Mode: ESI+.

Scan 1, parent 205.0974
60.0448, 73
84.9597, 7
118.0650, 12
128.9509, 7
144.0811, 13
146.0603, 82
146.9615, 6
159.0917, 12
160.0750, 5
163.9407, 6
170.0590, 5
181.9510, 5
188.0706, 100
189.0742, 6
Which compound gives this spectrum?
Composition C11H13N2O2+; not identified further. Confidence 1.00. Elutes at 2.9 min.
Peak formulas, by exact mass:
- 60.0448 C2H6NO+
- 118.0650 C8H8N+ loss of C3H5NO2
- 144.0811 C10H10N+ loss of CH3NO2
- 146.0603 C9H8NO+ loss of C2H5NO
- 159.0917 C10H11N2+ loss of CH2O2
- 160.0750 C10H10NO+ loss of CH3NO
- 188.0706 C11H10NO2+ loss of NH3

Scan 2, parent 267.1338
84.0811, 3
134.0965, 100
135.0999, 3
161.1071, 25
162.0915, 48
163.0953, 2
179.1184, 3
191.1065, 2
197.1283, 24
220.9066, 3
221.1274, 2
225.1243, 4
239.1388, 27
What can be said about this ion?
Likely formula C13H18N2O4 ([M+H]+, ion C13H19N2O4+). Likely class: Carboxylic acids and derivatives. Confidence 0.91. Elutes at 3.0 min.
Candidates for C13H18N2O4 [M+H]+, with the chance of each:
- CC(=O)NC(CCCCn1cccc1C=O)C(=O)O (in silico) (0.19)
- something else (0.81)
Peak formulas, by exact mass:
- 134.0965 C9H12N+
- 161.1071 C10H13N2+
- 162.0915 C10H12NO+
- 197.1283 C10H17N2O2+ loss of C3H2O2
- 239.1388 C12H19N2O3+ loss of CO

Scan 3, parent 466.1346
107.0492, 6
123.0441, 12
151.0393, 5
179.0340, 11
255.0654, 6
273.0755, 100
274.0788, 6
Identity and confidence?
Likely formula C21H20O11 ([M+NH4]+, ion C21H24NO11+). Confidence 0.97. Elutes at 3.0 min.
Peak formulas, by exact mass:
- 107.0492 C7H7O+
- 123.0441 C7H7O2+
- 151.0393 C8H7O3+
- 179.0340 C9H7O4+
- 255.0654 C15H11O4+
- 273.0755 C15H13O5+

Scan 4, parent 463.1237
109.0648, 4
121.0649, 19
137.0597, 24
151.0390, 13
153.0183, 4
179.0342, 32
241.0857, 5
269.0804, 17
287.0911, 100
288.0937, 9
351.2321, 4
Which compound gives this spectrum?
Composition C22H23O11+; not identified further. Likely class: Isoflavonoids. Confidence 0.99. Elutes at 3.9 min.
Peak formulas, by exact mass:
- 121.0649 C8H9O+
- 137.0597 C8H9O2+
- 151.0390 C8H7O3+
- 179.0342 C9H7O4+
- 241.0857 C15H13O3+
- 269.0804 C16H13O4+
- 287.0911 C16H15O5+

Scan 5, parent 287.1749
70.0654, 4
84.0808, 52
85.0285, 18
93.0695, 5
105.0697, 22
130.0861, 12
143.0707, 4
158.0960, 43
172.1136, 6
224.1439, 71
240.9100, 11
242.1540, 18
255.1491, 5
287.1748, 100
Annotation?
Ion formula probably C17H23N2O2+. Confidence 0.53. Elutes at 3.9 min.
Peak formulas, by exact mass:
- 70.0654 C4H8N+
- 84.0808 C5H10N+
- 85.0285 C4H5O2+
- 93.0695 C7H9+
- 105.0697 C8H9+
- 130.0861 C6H12NO2+
- 158.0960 C11H12N+
- 224.1439 C16H18N+ loss of CH5NO2
- 242.1540 C16H20NO+ loss of CH3NO
- 255.1491 C16H19N2O+ loss of CH4O
- 287.1748 C17H23N2O2+ (precursor)

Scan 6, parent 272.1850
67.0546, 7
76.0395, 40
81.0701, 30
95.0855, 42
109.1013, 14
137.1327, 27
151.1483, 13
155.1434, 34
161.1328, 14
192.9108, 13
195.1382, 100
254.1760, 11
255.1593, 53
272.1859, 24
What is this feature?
Composition C14H26NO4+; not identified further. Confidence 0.98. Elutes at 4.8 min.
Peak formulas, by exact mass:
- 67.0546 C5H7+
- 76.0395 C2H6NO2+
- 81.0701 C6H9+
- 95.0855 C7H11+
- 109.1013 C8H13+
- 137.1327 C10H17+
- 151.1483 C11H19+
- 155.1434 C10H19O+
- 161.1328 C12H17+
- 195.1382 C12H19O2+ loss of C2H7NO2
- 254.1760 C14H24NO3+ loss of H2O
- 255.1593 C14H23O4+ loss of NH3
- 272.1859 C14H26NO4+ (precursor)

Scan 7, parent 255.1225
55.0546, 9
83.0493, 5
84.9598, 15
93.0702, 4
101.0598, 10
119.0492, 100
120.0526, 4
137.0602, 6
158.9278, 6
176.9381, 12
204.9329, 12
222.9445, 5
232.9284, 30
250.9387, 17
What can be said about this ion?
Likely formula C13H18O5 ([M+H]+, ion C13H19O5+). Likely class: Benzene and substituted derivatives. Confidence 0.92. Elutes at 5.8 min.
Candidates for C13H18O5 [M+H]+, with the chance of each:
- [3-hydroxy-2,2-bis(hydroxymethyl)propyl] 4-methylbenzoate, Cc1ccc(C(=O)OCC(CO)(CO)CO)cc1 (0.38)
- something else (0.62)
Peak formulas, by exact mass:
- 55.0546 C4H7+
- 83.0493 C5H7O+
- 93.0702 C7H9+
- 101.0598 C5H9O2+
- 119.0492 C8H7O+
- 137.0602 C8H9O2+

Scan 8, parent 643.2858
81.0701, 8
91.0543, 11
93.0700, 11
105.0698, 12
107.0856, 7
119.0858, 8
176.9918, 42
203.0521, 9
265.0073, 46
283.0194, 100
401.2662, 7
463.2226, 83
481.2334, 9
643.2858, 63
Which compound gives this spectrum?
[M+Na]+ of LPI 20:4, C29H49O12P. Confidence 0.91. Elutes at 5.9 min.
Peak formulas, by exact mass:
- 81.0701 C6H9+
- 91.0543 C7H7+
- 93.0700 C7H9+
- 105.0698 C8H9+
- 107.0856 C8H11+
- 119.0858 C9H11+
- 176.9918 C3H7NaO5P+
- 203.0521 C6H12NaO6+
- 283.0194 C6H13NaO9P+
- 463.2226 C23H37NaO6P+
- 481.2334 C23H39NaO7P+
- 643.2858 C29H49NaO12P+ (precursor)

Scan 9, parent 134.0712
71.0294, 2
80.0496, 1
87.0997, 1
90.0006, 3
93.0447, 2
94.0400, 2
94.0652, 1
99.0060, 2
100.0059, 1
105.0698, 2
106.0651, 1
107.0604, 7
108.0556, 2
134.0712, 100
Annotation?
Composition C7H8N3+; not identified further. Confidence 0.97. Elutes at 6.1 min.
Peak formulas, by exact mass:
- 80.0496 C5H6N+ loss of C2H2N2
- 93.0447 C5H5N2+ loss of C2H3N
- 94.0400 C4H4N3+ loss of C3H4
- 94.0652 C6H8N+ loss of CN2
- 107.0604 C6H7N2+ loss of HCN
- 108.0556 C5H6N3+ loss of C2H2
- 134.0712 C7H8N3+ (precursor)

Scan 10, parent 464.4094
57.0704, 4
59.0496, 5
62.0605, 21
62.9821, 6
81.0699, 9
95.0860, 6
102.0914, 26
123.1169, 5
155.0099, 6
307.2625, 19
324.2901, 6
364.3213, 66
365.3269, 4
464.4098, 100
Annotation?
Likely formula C29H53NO3 ([M+H]+, ion C29H54NO3+). Likely class: Fatty Acyls. Confidence 0.81. Elutes at 6.8 min.
Candidates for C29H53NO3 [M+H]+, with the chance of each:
- CCCCCC=CCC=CCCCCCCCC(=O)OCCN1C(C)(C)CC(O)CC1(C)C (in silico) (0.20)
- something else (0.80)
Peak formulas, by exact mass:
- 57.0704 C4H9+
- 59.0496 C3H7O+
- 62.0605 C2H8NO+
- 81.0699 C6H9+
- 95.0860 C7H11+
- 102.0914 C5H12NO+
- 123.1169 C9H15+
- 307.2625 C20H35O2+
- 324.2901 C20H38NO2+
- 364.3213 C23H42NO2+
- 464.4098 C29H54NO3+ (precursor)

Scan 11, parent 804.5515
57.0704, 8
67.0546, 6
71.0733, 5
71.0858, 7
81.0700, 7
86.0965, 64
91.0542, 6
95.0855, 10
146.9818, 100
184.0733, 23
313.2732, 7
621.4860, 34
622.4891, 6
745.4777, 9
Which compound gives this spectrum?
Likely formula C44H80NO8P ([M+Na]+, ion C44H80NNaO8P+). Confidence 0.94. Elutes at 7.5 min.
Peak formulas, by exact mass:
- 57.0704 C4H9+
- 67.0546 C5H7+
- 71.0858 C5H11+
- 81.0700 C6H9+
- 86.0965 C5H12N+
- 91.0542 C7H7+
- 95.0855 C7H11+
- 146.9818 C2H5NaO4P+
- 313.2732 C19H37O3+
- 745.4777 C41H71NaO8P+ loss of C3H9N

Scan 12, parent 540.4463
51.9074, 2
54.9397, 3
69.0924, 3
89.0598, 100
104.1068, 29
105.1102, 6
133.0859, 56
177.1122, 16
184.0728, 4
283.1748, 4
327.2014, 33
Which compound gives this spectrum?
Composition C28H62NO8+; not identified further. Likely class: Organooxygen compounds. Confidence 0.98. Elutes at 7.8 min.
Peak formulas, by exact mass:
- 327.2014 C14H31O8+
